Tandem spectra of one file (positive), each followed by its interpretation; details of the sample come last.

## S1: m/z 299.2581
263.237:49[C18H31O+ (2 H2O lost)] 245.226:42[C18H29+ (3 H2O lost)] 161.132:25[C12H17+ (C6H18O3 lost)] 149.133:33[C11H17+ (C7H18O3 lost)] 135.117:31[C10H15+ (C8H20O3 lost)] 133.101:28[C10H13+ (C8H22O3 lost)] 121.101:38[C9H13+ (C9H22O3 lost)] 111.117:42[C8H15+ (C10H20O3 lost)] 109.102:44[C8H13+ (C10H22O3 lost)] 107.086:26[C8H11+ (C10H24O3 lost)] 97.102:100[C7H13+] 95.086:64[C7H11+] 83.086:83[C6H11+] 81.071:63[C6H9+]
Interpretation: Composition C18H35O3+; not identified further. Retention 9.4 min.

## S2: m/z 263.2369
263.237:100[C18H31O+ (precursor)] 245.226:39[C18H29+ (H2O lost)] 163.148:11[C12H19+ (C6H12O lost)] 149.133:17[C11H17+ (C7H14O lost)] 147.117:11[C11H15+ (C7H16O lost)] 135.117:16[C10H15+ (C8H16O lost)] 133.101:12[C10H13+ (C8H18O lost)] 123.117:16[C9H15+ (C9H16O lost)] 121.101:21[C9H13+ (C9H18O lost)] 109.102:31[C8H13+ (C10H18O lost)] 107.086:12[C8H11+ (C10H20O lost)] 95.086:49[C7H11+ (C11H20O lost)] 93.070:12[C7H9+ (C11H22O lost)] 81.071:44[C6H9+ (C12H22O lost)]
Interpretation: Composition C18H31O+; not identified further. Class: Fatty Acyls. Retention 9.4 min.

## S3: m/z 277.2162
277.216:100[C18H29O2+ (precursor)] 179.143:77[C12H19O+ (C6H10O lost)] 149.133:28[C11H17+ (C7H12O2 lost)] 135.117:81[C10H15+ (C8H14O2 lost)] 121.101:65[C9H13+ (C9H16O2 lost)] 119.086:20[C9H11+ (C9H18O2 lost)] 107.086:64[C8H11+ (C10H18O2 lost)] 105.070:21[C8H9+ (C10H20O2 lost)] 99.081:29[C6H11O+ (C12H18O lost)] 95.086:41[C7H11+ (C11H18O2 lost)] 93.070:89[C7H9+ (C11H20O2 lost)] 91.055:22[C7H7+ (C11H22O2 lost)] 81.070:50[C6H9+ (C12H20O2 lost)] 79.055:45[C6H7+ (C12H22O2 lost)]
Interpretation: Composition C18H29O2+; not identified further. Possibly formed in the source. Retention 9.4 min.

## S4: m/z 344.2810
277.216:100[C18H29O2+ (CH9NO2 lost)] 173.118:50[C9H17O3+ (C10H21NO lost)] 139.112:48[C9H15O+] 135.117:32[C10H15+] 133.101:30[C10H13+] 125.096:31[C8H13O+] 121.101:39[C9H13+] 119.086:30[C9H11+] 109.102:55[C8H13+] 107.086:42[C8H11+] 95.086:51[C7H11+] 93.070:63[C7H9+] 81.071:75[C6H9+] 79.055:32[C6H7+]
Interpretation: Ion C19H38NO4+, likely [M+NH4]+ of C19H34O4; structure open. Class: Fatty Acyls. Retention 9.5 min.

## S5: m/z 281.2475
263.237:57[C18H31O+ (H2O lost)] 245.226:81[C18H29+ (2 H2O lost)] 161.133:35 149.133:31[C11H17+ (C7H16O2 lost)] 147.117:42[C11H15+ (C7H18O2 lost)] 133.101:44[C10H13+ (C8H20O2 lost)] 121.101:34[C9H13+ (C9H20O2 lost)] 119.086:31[C9H11+ (C9H22O2 lost)] 111.117:47[C8H15+ (C10H18O2 lost)] 109.102:47[C8H13+ (C10H20O2 lost)] 97.102:100[C7H13+ (C11H20O2 lost)] 95.086:68[C7H11+ (C11H22O2 lost)] 83.086:92[C6H11+ (C12H22O2 lost)] 81.070:57[C6H9+]
Interpretation: Composition C18H33O2+; not identified further. Class: Fatty Acyls. Retention 9.5 min.

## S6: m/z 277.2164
277.216:100[C18H29O2+ (precursor)] 151.112:40[C10H15O+ (C8H14O lost)] 135.117:26[C10H15+ (C8H14O2 lost)] 133.101:23[C10H13+ (C8H16O2 lost)] 121.101:24[C9H13+ (C9H16O2 lost)] 109.102:19[C8H13+ (C10H16O2 lost)] 107.086:33[C8H11+ (C10H18O2 lost)] 105.070:21[C8H9+ (C10H20O2 lost)] 95.086:24[C7H11+ (C11H18O2 lost)] 95.050:27[C6H7O+ (C12H22O lost)] 93.070:54[C7H9+ (C11H20O2 lost)] 81.071:39[C6H9+ (C12H20O2 lost)] 81.034:25[C5H5O+ (C13H24O lost)] 79.055:32[C6H7+ (C12H22O2 lost)]
Interpretation: Composition C18H29O2+; not identified further. Retention 9.5 min.

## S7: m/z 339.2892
339.290:100[C21H39O3+ (precursor)] 303.232:9 283.146:7 149.133:6[C11H17+ (C10H22O3 lost)] 135.117:10[C10H15+] 123.117:5[C9H15+] 121.102:13[C9H13+] 109.102:16[C8H13+] 107.086:8[C8H11+] 97.102:15[C7H13+] 95.086:28[C7H11+] 93.070:8[C7H9+] 83.086:22[C6H11+] 81.071:24[C6H9+]
Interpretation: Composition C21H39O3+; not identified further. Retention 9.6 min.

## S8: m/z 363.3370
363.337:84[C23H43N2O+ (precursor)] 345.326:100[C23H41N2+ (H2O lost)] 149.107:52[C9H13N2+]
Interpretation: Ion C23H43N2O+, likely [M+H]+ of C23H42N2O; structure open. Retention 9.6 min.

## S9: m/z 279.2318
279.232:90[C18H31O2+ (precursor)] 261.221:31[C18H29O+ (H2O lost)] 243.211:26[C18H27+ (2 H2O lost)] 165.127:60[C11H17O+ (C7H14O lost)] 163.148:21[C12H19+ (C6H12O2 lost)] 149.023:24 147.117:95[C11H15+ (C7H16O2 lost)] 121.101:21[C9H13+ (C9H18O2 lost)] 119.086:17[C9H11+ (C9H20O2 lost)] 109.102:23[C8H13+ (C10H18O2 lost)] 105.070:20[C8H9+ (C10H22O2 lost)] 99.081:100[C6H11O+ (C12H20O lost)] 95.086:57[C7H11+ (C11H20O2 lost)] 81.071:62[C6H9+ (C12H22O2 lost)]
Interpretation: Composition C18H31O2+; not identified further. Retention 9.6 min.

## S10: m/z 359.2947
359.295:100[C24H39O2+ (precursor)] 323.273:19[C24H35+ (2 H2O lost)] 249.185:19[C16H25O2+ (C8H14 lost)] 195.138:31[C12H19O2+ (C12H20 lost)] 177.164:21[C13H21+ (C11H18O2 lost)] 163.148:38[C12H19+ (C12H20O2 lost)] 149.133:65[C11H17+] 135.117:75[C10H15+] 121.101:49[C9H13+] 109.102:44[C8H13+] 107.086:30[C8H11+] 95.086:65[C7H11+] 93.070:22[C7H9+] 81.071:49[C6H9+]
Interpretation: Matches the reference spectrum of Lithocholic acid. Formula C24H40O3, ion [M+H-H2O]+, structure C1CC2CC(O)CCC2(C)C2CCC3(C)C(C(C)CCC(=O)O)CCC3C12. Retention 9.6 min.

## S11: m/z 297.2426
279.232:100[C18H31O2+ (H2O lost)] 261.221:32[C18H29O+ (2 H2O lost)] 243.211:25[C18H27+ (3 H2O lost)] 165.127:30[C11H17O+ (C7H16O2 lost)] 163.148:14[C12H19+ (C6H14O3 lost)] 153.127:14[C10H17O+ (C8H16O2 lost)] 147.117:69[C11H15+ (C7H18O3 lost)] 135.117:15[C10H15+ (C8H18O3 lost)] 121.101:18[C9H13+ (C9H20O3 lost)] 109.102:26[C8H13+ (C10H20O3 lost)] 99.081:90[C6H11O+ (C12H22O2 lost)] 95.086:49[C7H11+] 93.070:15[C7H9+] 81.071:50[C6H9+]
Interpretation: Composition C18H33O3+; not identified further. Retention 9.6 min.

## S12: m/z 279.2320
279.232:100[C18H31O2+ (precursor)] 261.221:31[C18H29O+ (H2O lost)] 243.211:16[C18H27+ (2 H2O lost)] 147.117:23[C11H15+ (C7H16O2 lost)] 135.117:33[C10H15+ (C8H16O2 lost)] 123.117:22[C9H15+ (C9H16O2 lost)] 121.102:26[C9H13+ (C9H18O2 lost)] 109.102:46[C8H13+ (C10H18O2 lost)] 107.086:25[C8H11+ (C10H20O2 lost)] 99.081:23[C6H11O+ (C12H20O lost)] 95.086:87[C7H11+ (C11H20O2 lost)] 93.070:27[C7H9+ (C11H22O2 lost)] 81.071:83[C6H9+ (C12H22O2 lost)] 79.055:17[C6H7+]
Interpretation: Composition C18H31O2+; not identified further. Class: Fatty Acyls. Retention 9.7 min.

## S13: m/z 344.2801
326.269:32[C19H36NO3+ (H2O lost)] 309.242:11[C19H33O3+ (H2O + NH3 lost)] 295.227:85[C18H31O3+ (CH7NO lost)] 277.216:44[C18H29O2+ (CH9NO2 lost)] 233.226:11[C17H29+ (C2H9NO4 lost)] 135.117:16[C10H15+] 121.102:22[C9H13+] 107.086:10[C8H11+] 97.102:15[C7H13+] 95.086:19[C7H11+] 93.070:11[C7H9+] 83.086:13[C6H11+] 81.071:15[C6H9+] 76.040:100[C2H6NO2+]
Interpretation: Composition C19H38NO4+; not identified further. Class: Carboxylic acids and derivatives. Retention 9.7 min.

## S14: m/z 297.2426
279.232:100[C18H31O2+ (H2O lost)] 261.221:39[C18H29O+ (2 H2O lost)] 153.127:27[C10H17O+ (C8H16O2 lost)] 135.117:35[C10H15+ (C8H18O3 lost)] 125.096:28[C8H13O+ (C10H20O2 lost)] 121.102:32[C9H13+ (C9H20O3 lost)] 109.102:43[C8H13+ (C10H20O3 lost)] 107.086:31[C8H11+ (C10H22O3 lost)] 99.081:25[C6H11O+ (C12H22O2 lost)] 97.102:33[C7H13+] 95.086:65[C7H11+] 93.070:26[C7H9+] 83.086:25[C6H11+] 81.071:70[C6H9+]
Interpretation: Composition C18H33O3+; not identified further. Retention 9.7 min.

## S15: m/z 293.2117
293.211:58[C18H29O3+ (precursor)] 275.201:17[C18H27O2+ (H2O lost)] 223.133:16[C13H19O3+ (C5H10 lost)] 177.128:14[C12H17O+ (C6H12O2 lost)] 163.112:15[C11H15O+ (C7H14O2 lost)] 159.117:6[C12H15+ (C6H14O3 lost)] 151.112:100[C10H15O+ (C8H14O2 lost)] 149.096:9[C10H13O+ (C8H16O2 lost)] 99.081:8[C6H11O+ (C12H18O2 lost)] 95.086:10[C7H11+ (C11H18O3 lost)] 95.050:36[C6H7O+ (C12H22O2 lost)] 93.070:7[C7H9+] 81.071:10[C6H9+] 81.034:6[C5H5O+]
Interpretation: Composition C18H29O3+; not identified further. Retention 9.7 min.

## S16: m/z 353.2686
353.267:100[C21H37O4+ (precursor)] 335.259:12[C21H35O3+ (H2O lost)] 261.221:67[C18H29O+ (C3H8O3 lost)] 243.211:25[C18H27+ (C3H10O4 lost)] 173.133:15[C13H17+ (C8H20O4 lost)] 149.133:16[C11H17+] 135.117:21[C10H15+] 123.117:16[C9H15+] 121.102:23[C9H13+] 109.102:25[C8H13+] 107.086:21[C8H11+] 95.086:37[C7H11+] 93.070:21[C7H9+] 81.071:36[C6H9+]
Interpretation: [M+H]+ of MG 18:3, C21H36O4; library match, given at the level the spectrum supports. Compound class: monoacylglycerol. Retention 9.7 min.

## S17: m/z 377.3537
377.353:85[C24H45N2O+ (precursor)] 359.342:100[C24H43N2+ (H2O lost)] 149.107:37[C9H13N2+]
Interpretation: Ion C24H45N2O+, likely [M+H]+ of C24H44N2O; structure open. Retention 9.8 min.

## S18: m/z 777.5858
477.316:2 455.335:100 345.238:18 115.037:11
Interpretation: No confident match or formula. Retention 9.8 min.

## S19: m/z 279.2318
279.232:57[C18H31O2+ (precursor)] 261.221:12[C18H29O+ (H2O lost)] 173.133:12 169.122:11 147.117:12[C11H15+ (C7H16O2 lost)] 137.133:18[C10H17+ (C8H14O2 lost)] 135.117:15[C10H15+ (C8H16O2 lost)] 123.117:28[C9H15+ (C9H16O2 lost)] 121.101:18[C9H13+ (C9H18O2 lost)] 109.102:48[C8H13+ (C10H18O2 lost)] 107.086:13[C8H11+ (C10H20O2 lost)] 95.086:100[C7H11+ (C11H20O2 lost)] 93.070:16[C7H9+ (C11H22O2 lost)] 81.071:99[C6H9+ (C12H22O2 lost)]
Interpretation: FA 18:3, C18H30O2, [M+H]+ (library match). Belongs to fatty acid. Retention 9.8 min.

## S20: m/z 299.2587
299.258:72[C18H35O3+ (precursor)] 263.237:39[C18H31O+ (2 H2O lost)] 245.226:34[C18H29+ (3 H2O lost)] 149.133:25[C11H17+ (C7H18O3 lost)] 135.117:21[C10H15+ (C8H20O3 lost)] 123.117:34[C9H15+ (C9H20O3 lost)] 121.101:26[C9H13+ (C9H22O3 lost)] 111.117:51[C8H15+ (C10H20O3 lost)] 109.102:63[C8H13+ (C10H22O3 lost)] 99.081:51[C6H11O+] 97.102:100[C7H13+] 95.086:87[C7H11+] 83.086:92[C6H11+] 81.071:69[C6H9+]
Interpretation: Composition C18H35O3+; not identified further. Retention 9.8 min.

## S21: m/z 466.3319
466.335:57[C30H44NO3+ (precursor)] 448.318:25 413.341:4 392.292:5 312.326:49 294.316:100 155.010:7 133.101:3 109.102:5[C8H13+] 107.086:4[C8H11+] 97.102:6[C7H13+] 95.086:8[C7H11+] 84.081:12[C5H10N+] 81.071:7[C6H9+]
Interpretation: Formula only (level 4): ion C30H44NO3+; adduct uncertain. Retention 9.8 min.

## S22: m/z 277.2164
277.216:100[C18H29O2+ (precursor)] 149.133:18[C11H17+ (C7H12O2 lost)] 147.117:12[C11H15+ (C7H14O2 lost)] 135.117:38[C10H15+ (C8H14O2 lost)] 133.101:13[C10H13+ (C8H16O2 lost)] 121.102:50[C9H13+ (C9H16O2 lost)] 109.102:10[C8H13+ (C10H16O2 lost)] 107.086:30[C8H11+ (C10H18O2 lost)] 105.070:10[C8H9+ (C10H20O2 lost)] 95.086:23[C7H11+ (C11H18O2 lost)] 93.070:40[C7H9+ (C11H20O2 lost)] 91.055:11[C7H7+ (C11H22O2 lost)] 81.071:26[C6H9+ (C12H20O2 lost)] 79.055:21[C6H7+ (C12H22O2 lost)]
Interpretation: Composition C18H29O2+; not identified further. Retention 9.9 min.

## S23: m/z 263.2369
263.237:100[C18H31O+ (precursor)] 245.227:65[C18H29+ (H2O lost)] 161.133:15[C12H17+ (C6H14O lost)] 147.117:18[C11H15+ (C7H16O lost)] 135.117:14[C10H15+ (C8H16O lost)] 133.101:26[C10H13+ (C8H18O lost)] 123.117:20[C9H15+ (C9H16O lost)] 121.102:21[C9H13+ (C9H18O lost)] 119.086:18[C9H11+ (C9H20O lost)] 109.102:33[C8H13+ (C10H18O lost)] 107.086:20[C8H11+ (C10H20O lost)] 95.086:50[C7H11+ (C11H20O lost)] 93.070:16[C7H9+ (C11H22O lost)] 81.071:49[C6H9+ (C12H22O lost)]
Interpretation: Composition C18H31O+; not identified further. Class: Fatty Acyls. Retention 9.9 min.

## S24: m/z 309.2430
309.243:36[C19H33O3+ (precursor)] 277.216:100 259.206:21 165.128:22[C11H17O+ (C8H16O2 lost)] 149.133:20[C11H17+ (C8H16O3 lost)] 135.117:56[C10H15+ (C9H18O3 lost)] 133.101:21[C10H13+ (C9H20O3 lost)] 121.102:70[C9H13+ (C10H20O3 lost)] 109.102:20[C8H13+] 107.086:27[C8H11+] 95.086:37[C7H11+] 93.070:30[C7H9+] 83.086:22[C6H11+] 81.071:42[C6H9+]
Interpretation: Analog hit: FA 20:3 | [M+H]+ | delta +1.9793 | +O -CH2. Formula C19H32O3, [M+H]+. Treat the relationship as a lead only. Retention 9.9 min.

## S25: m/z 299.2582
299.258:43[C18H35O3+ (precursor)] 263.237:32[C18H31O+ (2 H2O lost)] 253.253:25[C17H33O+ (CH2O2 lost)] 245.227:40[C18H29+ (3 H2O lost)] 141.128:100[C9H17O+ (C9H18O2 lost)] 133.101:28[C10H13+ (C8H22O3 lost)] 123.117:52[C9H15+ (C9H20O3 lost)] 111.117:35[C8H15+ (C10H20O3 lost)] 109.102:43[C8H13+ (C10H22O3 lost)] 107.086:30[C8H11+ (C10H24O3 lost)] 97.102:70[C7H13+] 95.086:59[C7H11+] 83.086:59[C6H11+] 81.071:88[C6H9+]
Interpretation: Composition C18H35O3+; not identified further. Retention 9.9 min.

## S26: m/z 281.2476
245.227:17[C18H29+ (2 H2O lost)] 141.128:55[C9H17O+ (C9H16O lost)] 133.101:27[C10H13+ (C8H20O2 lost)] 123.117:40[C9H15+ (C9H18O2 lost)] 121.102:15[C9H13+ (C9H20O2 lost)] 119.086:16[C9H11+ (C9H22O2 lost)] 111.117:15[C8H15+ (C10H18O2 lost)] 109.102:39[C8H13+ (C10H20O2 lost)] 107.086:34[C8H11+ (C10H22O2 lost)] 97.102:46[C7H13+ (C11H20O2 lost)] 95.086:61[C7H11+ (C11H22O2 lost)] 83.086:45[C6H11+ (C12H22O2 lost)] 81.071:100[C6H9+] 79.055:24[C6H7+]
Interpretation: Composition C18H33O2+; not identified further. Retention 9.9 min.

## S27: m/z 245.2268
245.227:100[C18H29+ (precursor)] 175.148:16[C13H19+ (C5H10 lost)] 163.148:11[C12H19+ (C6H10 lost)] 161.133:20[C12H17+ (C6H12 lost)] 147.117:27[C11H15+ (C7H14 lost)] 135.117:11[C10H15+ (C8H14 lost)] 133.101:42[C10H13+ (C8H16 lost)] 121.102:20[C9H13+ (C9H16 lost)] 119.086:30[C9H11+ (C9H18 lost)] 105.070:17[C8H9+ (C10H20 lost)] 95.086:16[C7H11+ (C11H18 lost)] 93.071:13[C7H9+ (C11H20 lost)] 91.055:27[C7H7+ (C11H22 lost)] 81.071:14[C6H9+ (C12H20 lost)]
Interpretation: Composition C18H29+; not identified further. Retention 9.9 min.

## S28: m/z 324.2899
324.290:100[C20H38NO2+ (precursor)] 306.244:58 265.253:45[C18H33O+ (C2H5NO lost)] 247.242:54[C18H31+ (C2H7NO2 lost)] 149.133:32[C11H17+ (C9H21NO2 lost)] 135.117:38[C10H15+ (C10H23NO2 lost)] 121.101:34[C9H13+] 109.102:42[C8H13+] 107.086:35[C8H11+] 97.102:51[C7H13+] 95.086:71[C7H11+] 93.071:32[C7H9+] 83.086:47[C6H11+] 81.071:88[C6H9+]
Interpretation: Composition C20H38NO2+; not identified further. Retention 9.9 min.

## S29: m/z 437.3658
419.353:80[C27H47O3+ (H2O lost)] 401.342:15[C27H45O2+ (2 H2O lost)] 163.075:22[C10H11O2+] 149.096:10[C10H13O+] 149.060:13[C9H9O2+] 137.060:15[C8H9O2+] 123.044:100[C7H7O2+] 111.117:6[C8H15+] 111.045:7[C6H7O2+] 109.102:9[C8H13+] 97.102:14[C7H13+] 95.086:13[C7H11+] 83.086:15[C6H11+] 81.071:11[C6H9+]
Interpretation: Ion C27H49O4+, likely [M+H]+ of C27H48O4; structure open. Class: Fatty Acyls. Retention 10.0 min.
Possible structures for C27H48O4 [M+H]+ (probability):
- OCCCCCCCCCCCCCCCCCCCC(O)Cc1cc(O)cc(O)c1 (in silico) 0.07
- CCCCCCC(O)C(O)CCCCCCCCCCCCCc1cc(O)cc(O)c1 (in silico) 0.06
- something else 0.87

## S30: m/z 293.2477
293.247:21[C19H33O2+ (precursor)] 243.211:12[C18H27+ (CH6O2 lost)] 173.133:14 151.112:34[C10H15O+ (C9H18O lost)] 137.133:15[C10H17+ (C9H16O2 lost)] 135.117:13[C10H15+ (C9H18O2 lost)] 123.117:27[C9H15+ (C10H18O2 lost)] 121.101:15[C9H13+ (C10H20O2 lost)] 109.102:49[C8H13+ (C11H20O2 lost)] 107.086:14[C8H11+ (C11H22O2 lost)] 95.086:100[C7H11+ (C12H22O2 lost)] 95.050:15[C6H7O+ (C13H26O lost)] 93.070:14[C7H9+] 81.071:95[C6H9+]
Interpretation: Ion C19H33O2+, likely [M+H]+ of C19H32O2; structure open. Class: Fatty Acyls. Retention 10.0 min.

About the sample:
Source: Mus musculus
Mass spectrometer: Q Exactive
Study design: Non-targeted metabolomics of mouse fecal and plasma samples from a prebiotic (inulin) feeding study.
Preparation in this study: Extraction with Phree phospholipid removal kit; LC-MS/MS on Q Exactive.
Run details: treatment: inulin prebiotic; material: feces; extract: Phree phospholipid removal kit
Dataset: Plasma and Fecal Samples
Repository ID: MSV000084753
